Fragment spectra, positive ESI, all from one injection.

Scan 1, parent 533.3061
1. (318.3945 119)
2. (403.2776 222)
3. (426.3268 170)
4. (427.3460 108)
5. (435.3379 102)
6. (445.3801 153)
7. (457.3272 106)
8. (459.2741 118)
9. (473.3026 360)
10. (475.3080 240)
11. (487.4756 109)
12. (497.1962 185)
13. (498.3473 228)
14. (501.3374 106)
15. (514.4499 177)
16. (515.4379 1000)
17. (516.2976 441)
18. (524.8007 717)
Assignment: No annotation. It comes off at 3.8 min.

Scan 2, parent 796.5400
1. (121.0645 121) C8H9O+
2. (131.0701 120) C6H11O3+
3. (133.0857 1000) C6H13O3+
4. (147.0802 120) C10H11O+
5. (149.0958 52) C10H13O+
6. (165.0907 173) C10H13O2+
7. (175.0962 98) C8H15O4+
8. (177.1119 298) C8H17O4+
9. (191.1064 75) C12H15O2+
10. (209.1169 73) C12H17O3+
11. (211.1325 53) C12H19O3+
12. (221.1380 57) C10H21O5+
13. (233.1896 427) C16H25O+
14. (259.2051 91) C18H27O+
15. (277.2156 807) C18H29O2+
16. (321.2420 110) C20H33O3+
17. (779.5146 46) C40H75O14+ (loss of NH3)
18. (796.5405 70) C40H78NO14+ (precursor)
Assignment: C40H78NO14+; most likely C40H74O14 as [M+NH4]+. No structure assigned. It comes off at 5.5 min.
Ranked candidates for C40H74O14 [M+NH4]+: Triton X-100.13, CC(C)(C)CC(C)(C)c1ccc(OCCOCCOCCOCCOCCOCCOCCOCCOCCOCCOCCOCCOCCO)cc1: 46%; CCCCCCCCc1ccc(OCCOCCOCCOCCOCCOCCOCCOCCOCCOCCOCCOCCOCCO)cc1: 13%; not listed: 41%

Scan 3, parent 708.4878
1. (121.0646 197) C8H9O+
2. (131.0701 92) C6H11O3+
3. (133.0858 1000) C6H13O3+
4. (147.0803 175) C10H11O+
5. (149.0959 64) C10H13O+
6. (165.0908 251) C10H13O2+
7. (167.1064 42) C10H15O2+
8. (175.0963 62) C8H15O4+
9. (177.1120 262) C8H17O4+
10. (191.1065 70) C12H15O2+
11. (193.1220 41) C12H17O2+
12. (209.1170 93) C12H17O3+
13. (233.1897 566) C16H25O+
14. (234.1931 41)
15. (259.2052 92) C18H27O+
16. (277.2157 905) C18H29O2+
17. (278.2190 79)
18. (321.2419 67) C20H33O3+
Assignment: C36H70NO12+; most likely C36H66O12 as [M+NH4]+. No structure assigned. It comes off at 5.6 min.
Ranked candidates for C36H66O12 [M+NH4]+: Octoxynol-11, CC(C)(C)CC(C)(C)c1ccc(OCCOCCOCCOCCOCCOCCOCCOCCOCCOCCOCCO)cc1: 44%; CCCCCCCCc1ccc(OCCOCCOCCOCCOCCOCCOCCOCCOCCOCCOCCO)cc1: 20%; not listed: 36%

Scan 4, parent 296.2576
1. (95.0851 88) C7H11+
2. (109.1009 252) C8H13+ (loss of C10H21NO2)
3. (119.0852 134) C9H11+ (loss of C9H23NO2)
4. (123.1166 76) C9H15+ (loss of C9H19NO2)
5. (127.1115 782) C8H15O+ (loss of C10H19NO)
6. (135.1166 327) C10H15+ (loss of C8H19NO2)
7. (137.0959 96) C9H13O+ (loss of C9H21NO)
8. (153.1271 179) C10H17O+ (loss of C8H17NO)
9. (155.1427 51) C10H19O+ (loss of C8H15NO)
10. (169.1220 330) C10H17O2+ (loss of C8H17N)
11. (170.1537 73) C10H20NO+ (loss of C8H14O)
12. (181.1583 59) C12H21O+ (loss of C6H13NO)
13. (195.1738 81) C13H23O+ (loss of C5H11NO)
14. (233.2258 72) C17H29+ (loss of CH5NO2)
15. (243.2102 80) C18H27+ (loss of 2 H2O + NH3)
16. (261.2208 230) C18H29O+ (loss of H2O + NH3)
17. (279.2311 1000) C18H31O2+ (loss of NH3)
18. (296.2578 195) C18H34NO2+ (precursor)
Assignment: Ion formula C18H34NO2+; adduct and structure open. It comes off at 5.8 min.

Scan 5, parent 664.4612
1. (121.0645 214) C8H9O+
2. (131.0701 98) C6H11O3+
3. (133.0857 1000) C6H13O3+
4. (147.0800 163) C10H11O+
5. (149.0961 58) C10H13O+
6. (163.1117 36)
7. (165.0907 246) C10H13O2+
8. (167.1065 48) C10H15O2+
9. (175.0961 50) C8H15O4+
10. (177.1118 257) C8H17O4+
11. (191.1064 63) C12H15O2+
12. (209.1168 88) C12H17O3+
13. (221.1384 34)
14. (233.1894 500) C16H25O+
15. (235.1320 34)
16. (259.2047 79) C18H27O+
17. (277.2155 896) C18H29O2+
18. (321.2415 70) C20H33O3+
Assignment: C34H66NO11+; most likely C34H62O11 as [M+NH4]+. No structure assigned. Class: Benzene and substituted derivatives. It comes off at 5.9 min.
Ranked candidates for C34H62O11 [M+NH4]+: Oxtoxynol-10, CC(C)(C)CC(C)(C)c1ccc(OCCOCCOCCOCCOCCOCCOCCOCCOCCOCCO)cc1: 47%; CCCCCCCCc1ccc(OCCOCCOCCOCCOCCOCCOCCOCCOCCOCCO)cc1: 9%; CCCCCC(C)(C)c1ccc(OCCOCCOCCOCCOCCOCCOCCOCCOCCOCCO)cc1: 3%; not listed: 41%

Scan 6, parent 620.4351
1. (121.0646 205) C8H9O+
2. (131.0701 71) C6H11O3+
3. (133.0858 1000) C6H13O3+
4. (147.0803 137) C10H11O+
5. (149.0960 51) C10H13O+
6. (165.0907 328) C10H13O2+
7. (175.0966 40)
8. (177.1119 276) C8H17O4+
9. (191.1065 60) C12H15O2+
10. (209.1170 128) C12H17O3+
11. (221.1379 44) C10H21O5+
12. (233.1895 490) C16H25O+
13. (259.2054 81) C18H27O+
14. (275.2371 34)
15. (277.2156 883) C18H29O2+
16. (321.2419 90) C20H33O3+
17. (491.2848 47) C24H43O10+ (loss of C8H19N)
18. (603.4097 46) C32H59O10+ (loss of NH3)
Assignment: C32H62NO10+; most likely C32H58O10 as [M+NH4]+. No structure assigned. Class: Benzene and substituted derivatives. It comes off at 5.9 min.
Ranked candidates for C32H58O10 [M+NH4]+: Igepal CA, CC(C)(C)CC(C)(C)c1ccc(OCCOCCOCCOCCOCCOCCOCCOCCOCCO)cc1: 44%; CCCCCCCCc1ccc(OCCOCCOCCOCCOCCOCCOCCOCCOCCO)cc1: 14%; not listed: 42%

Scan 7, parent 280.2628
1. (95.0852 159) C7H11+ (loss of C11H23NO)
2. (109.1009 171) C8H13+ (loss of C10H21NO)
3. (114.0911 79) C6H12NO+ (loss of C12H22)
4. (121.1010 87) C9H13+ (loss of C9H21NO)
5. (123.1166 128) C9H15+ (loss of C9H19NO)
6. (133.1010 93) C10H13+ (loss of C8H21NO)
7. (135.1167 92) C10H15+ (loss of C8H19NO)
8. (137.1324 79) C10H17+ (loss of C8H17NO)
9. (147.1167 94) C11H15+ (loss of C7H19NO)
10. (149.1323 99) C11H17+ (loss of C7H17NO)
11. (161.1324 85)
12. (163.1481 80) C12H19+ (loss of C6H15NO)
13. (165.1635 97) C12H21+ (loss of C6H13NO)
14. (175.1480 82)
15. (179.1793 84) C13H23+ (loss of C5H11NO)
16. (245.2261 646) C18H29+ (loss of H2O + NH3)
17. (263.2366 827) C18H31O+ (loss of NH3)
18. (280.2628 1000) C18H34NO+ (precursor)
Assignment: Ion formula C18H34NO+; adduct and structure open. Class: Fatty Acyls. It comes off at 6.0 min.

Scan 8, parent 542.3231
1. (104.1067 448) C5H14NO+
2. (184.0730 1000) C5H15NO4P+
3. (524.3126 88) C28H47NO6P+ (loss of H2O)
4. (542.3240 137) C28H49NO7P+ (precursor)
Assignment: [M+H]+ of LPC 20:5, C28H48NO7P (rule-based lipid annotation). Double-bond position and branching are not determined. It comes off at 6.1 min.

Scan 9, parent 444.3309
1. (121.0645 326) C8H9O+
2. (133.0857 512)
3. (147.0801 61) C10H11O+
4. (165.0907 479) C10H13O2+
5. (177.1118 102)
6. (209.1168 231) C12H17O3+
7. (227.1273 74) C12H19O4+
8. (233.1895 174) C16H25O+
9. (271.1536 62) C14H23O5+ (loss of C10H23NO)
10. (277.2156 295)
11. (315.1793 1000) C16H27O6+ (loss of C8H19N)
12. (427.3043 101) C24H43O6+ (loss of NH3)
Assignment: Ion formula C24H46NO6+; adduct and structure open. Class: Benzene and substituted derivatives. It comes off at 6.2 min.

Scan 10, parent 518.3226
1. (104.1066 443) C5H14NO+
2. (184.0730 1000) C5H15NO4P+
3. (500.3126 91) C26H47NO6P+ (loss of H2O)
4. (518.3227 185) C26H49NO7P+ (precursor)
Assignment: LPC 18:3, C26H48NO7P, [M+H]+; lysophosphatidylcholine by its class-specific fragments. Double-bond position and branching are not determined. It comes off at 6.2 min.

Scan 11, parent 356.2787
1. (121.0645 351) C8H9O+
2. (133.0858 172)
3. (139.0753 54) C8H11O2+
4. (147.0805 37)
5. (165.0907 539) C10H13O2+ (loss of C10H25NO2)
6. (209.1169 43)
7. (227.1275 1000) C12H19O4+ (loss of C8H19N)
Assignment: Ion formula C20H38NO4+; adduct and structure open. Class: Benzene and substituted derivatives. It comes off at 6.4 min.

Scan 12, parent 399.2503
1. (98.9838 116)
2. (101.0958 169)
3. (124.9997 57) C2H6O4P+
4. (143.0102 240) C2H8O5P+
5. (199.0726 1000) C6H16O5P+
6. (243.0989 43) C8H20O6P+ (loss of C10H20O)
7. (296.2940 48)
8. (299.1615 173) C12H28O6P+ (loss of C6H12O)
Assignment: C18H39O7P, [M+H]+: Tri(butoxyethyl)phosphate or an isomer (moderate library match). CCCCOCCOP(=O)(OCCOCCCC)OCCOCCCC. Compound class: Organic acids and derivatives > Organic phosphoric acids and derivatives. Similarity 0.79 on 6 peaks. It comes off at 6.6 min.

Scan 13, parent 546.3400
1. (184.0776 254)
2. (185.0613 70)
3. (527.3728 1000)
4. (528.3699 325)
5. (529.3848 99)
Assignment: No confident match or formula. It comes off at 6.8 min.

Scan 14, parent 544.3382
1. (104.1066 470) C5H14NO+
2. (184.0730 1000) C5H15NO4P+
3. (526.3284 89) C28H49NO6P+ (loss of H2O)
4. (544.3386 169) C28H51NO7P+ (precursor)
Assignment: Level 3: LPC 20:4 | C28H50NO7P | [M+H]+. It comes off at 6.8 min.

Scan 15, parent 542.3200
1. (104.1066 432) C5H14NO+
2. (146.9816 38)
3. (483.2474 1000) C23H41NaO7P+ (loss of C3H9N)
4. (542.3211 250) C26H50NNaO7P+ (precursor)
Assignment: C26H50NNaO7P+; most likely C26H50NO7P as [M+Na]+. No structure assigned. Class: Glycerophospholipids. It comes off at 6.9 min.

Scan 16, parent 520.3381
1. (104.1066 472) C5H14NO+
2. (184.0729 1000) C5H15NO4P+
3. (502.3282 114) C26H49NO6P+ (loss of H2O)
4. (520.3389 233) C26H51NO7P+ (precursor)
Assignment: [M+H]+ of LPC 18:2, C26H50NO7P (rule-based lipid annotation). It comes off at 6.9 min.

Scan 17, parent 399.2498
1. (98.9837 89) H4O4P+
2. (101.0956 127) C6H13O+
3. (123.0412 31)
4. (124.9995 54) C2H6O4P+
5. (143.0101 187) C2H8O5P+
6. (199.0725 1000) C6H16O5P+
7. (243.0984 41) C8H20O6P+ (loss of C10H20O)
8. (267.1192 31)
9. (296.2942 55)
10. (299.1612 216) C12H28O6P+ (loss of C6H12O)
Assignment: Tentative: Tri(butoxyethyl)phosphate (C18H39O7P, [M+H]+), CCCCOCCOP(=O)(OCCOCCCC)OCCOCCCC, or a close isomer. Class: Organic acids and derivatives / Organic phosphoric acids and derivatives. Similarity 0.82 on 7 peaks. It comes off at 7.1 min.

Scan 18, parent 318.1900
1. (95.0852 54) C7H11+
2. (97.0643 435) C6H9O+
3. (99.0436 1000) C5H7O2+
4. (101.0595 122) C5H9O2+
5. (109.0646 50) C7H9O+
6. (109.1009 48) C8H13+
7. (111.0435 63) C6H7O2+
8. (113.0594 87) C6H9O2+
9. (115.0750 344) C6H11O2+
10. (123.0801 77) C8H11O+ (loss of C7H17NO5)
11. (125.0594 60) C7H9O2+ (loss of C8H19NO4)
12. (127.0754 47) C7H11O2+ (loss of C8H17NO4)
13. (141.0907 88) C8H13O2+ (loss of C7H15NO4)
14. (145.0491 48) C6H9O4+ (loss of C9H19NO2)
15. (157.0856 638) C8H13O3+ (loss of C7H15NO3)
16. (169.0860 68) C9H13O3+ (loss of C6H15NO3)
17. (203.0917 47) C9H15O5+ (loss of C6H13NO)
18. (318.1912 230) C15H28NO6+ (precursor)
Assignment: Ion formula C15H28NO6+; adduct and structure open. It comes off at 7.5 min.

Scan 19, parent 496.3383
1. (104.1067 470) C5H14NO+
2. (184.0730 1000) C5H15NO4P+
3. (313.2735 39)
4. (478.3286 118) C24H49NO6P+ (loss of H2O)
5. (496.3394 276) C24H51NO7P+ (precursor)
Assignment: lysophosphatidylcholine; LPC 16:0; C24H50NO7P; [M+H]+. Branching and the place of the chain on the backbone are not determined. It comes off at 7.5 min.

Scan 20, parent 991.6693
1. (104.1067 588) C5H14NO+
2. (105.1099 34)
3. (184.0731 1000) C5H15NO4P+
4. (185.0767 57)
5. (258.1098 31)
6. (478.3289 169)
7. (479.3316 66)
8. (496.3394 943)
9. (497.3424 361)
Assignment: Ion formula C48H101N2O14P2+; adduct and structure open. Class: Glycerophospholipids. It comes off at 7.6 min.

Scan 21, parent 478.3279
1. (124.9997 45) C2H6O4P+
2. (163.0154 85) C5H8O4P+
3. (181.0259 33) C5H10O5P+
4. (184.0732 21) C5H15NO4P+
5. (239.2370 9) C16H31O+
6. (283.2630 11) C18H35O2+ (loss of C6H14NO4P)
7. (419.2556 214) C21H40O6P+ (loss of C3H9N)
8. (420.2588 43)
9. (478.3286 1000) C24H49NO6P+ (precursor)
Assignment: Ion formula C24H49NO6P+; adduct and structure open. Class: Glycerophospholipids. It comes off at 7.6 min.

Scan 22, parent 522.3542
1. (104.1067 458) C5H14NO+
2. (184.0730 1000) C5H15NO4P+
3. (339.2887 31)
4. (504.3440 121) C26H51NO6P+ (loss of H2O)
5. (522.3547 229) C26H53NO7P+ (precursor)
Assignment: lysophosphatidylcholine; LPC 18:1; C26H52NO7P; [M+H]+. It comes off at 7.9 min.

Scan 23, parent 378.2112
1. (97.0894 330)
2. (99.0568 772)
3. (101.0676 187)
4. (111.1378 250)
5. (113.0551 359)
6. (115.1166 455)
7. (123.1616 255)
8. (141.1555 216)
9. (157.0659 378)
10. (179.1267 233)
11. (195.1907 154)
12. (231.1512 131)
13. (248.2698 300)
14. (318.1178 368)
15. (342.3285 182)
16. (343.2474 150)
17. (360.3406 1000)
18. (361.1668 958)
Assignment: No confident match or formula. It comes off at 8.9 min.

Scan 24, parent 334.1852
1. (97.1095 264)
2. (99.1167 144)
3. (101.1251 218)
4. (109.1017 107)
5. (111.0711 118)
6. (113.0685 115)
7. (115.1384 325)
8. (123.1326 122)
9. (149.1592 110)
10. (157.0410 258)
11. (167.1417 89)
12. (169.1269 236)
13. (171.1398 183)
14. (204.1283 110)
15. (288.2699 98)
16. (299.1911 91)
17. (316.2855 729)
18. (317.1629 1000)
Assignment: Unknown. It comes off at 9.0 min.

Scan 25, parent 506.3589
1. (124.9998 23) C2H6O4P+
2. (163.0155 45) C5H8O4P+
3. (181.0260 19) C5H10O5P+
4. (184.0734 12) C5H15NO4P+
5. (311.2945 6)
6. (447.2871 161) C23H44O6P+ (loss of C3H9N)
7. (448.2907 34)
8. (506.3599 1000) C26H53NO6P+ (precursor)
Assignment: C26H52NO6P, seen as [M+H]+: LPC O-18:2. The chain is known only by its carbons and double bonds. Compound class: ether lysophosphatidylcholine. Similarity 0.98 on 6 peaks. It comes off at 9.1 min.

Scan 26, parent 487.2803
1. (146.9816 227) C2H5NaO4P+
2. (176.9922 7)
3. (341.3045 173) C21H41O3+ (loss of C2H4NaO4P)
4. (443.2525 33) C21H41NaO6P+ (loss of C2H4O)
5. (487.2782 1000) C23H45NaO7P+ (precursor)
Assignment: C23H45NaO7P+; most likely C23H45O7P as [M+Na]+. No structure assigned. Class: Glycerophospholipids. It comes off at 9.1 min.
Ranked candidates for C23H45O7P [M+Na]+: CCCCCCCCCCCCCCCCCC(=O)OCC(O)COP1(=O)OCCO1 (in silico): 19%; not listed: 81%

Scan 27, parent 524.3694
1. (104.1067 457) C5H14NO+
2. (184.0730 1000) C5H15NO4P+
3. (341.3044 32)
4. (506.3597 125) C26H53NO6P+ (loss of H2O)
5. (524.3700 264) C26H55NO7P+ (precursor)
Assignment: lysophosphatidylcholine; LPC 18:0; C26H54NO7P; [M+H]+. It comes off at 9.2 min.

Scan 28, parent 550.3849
1. (104.1067 455) C5H14NO+
2. (184.0730 1000) C5H15NO4P+
3. (532.3747 112) C28H55NO6P+ (loss of H2O)
4. (550.3855 250) C28H57NO7P+ (precursor)
Assignment: Fragments are those of a lysophosphatidylcholine. Mass fits LPC 20:1, C28H56NO7P, as [M+H]+. It comes off at 9.3 min.

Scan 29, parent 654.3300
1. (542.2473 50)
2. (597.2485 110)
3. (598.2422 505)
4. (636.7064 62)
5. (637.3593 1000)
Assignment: Unassigned. It comes off at 9.7 min.

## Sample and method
Source: Homo sapiens
MS platform: LTQ Velos ETD
Run details: method: LC-MS/MS lipidomics, positive mode; material: blood plasma
Project: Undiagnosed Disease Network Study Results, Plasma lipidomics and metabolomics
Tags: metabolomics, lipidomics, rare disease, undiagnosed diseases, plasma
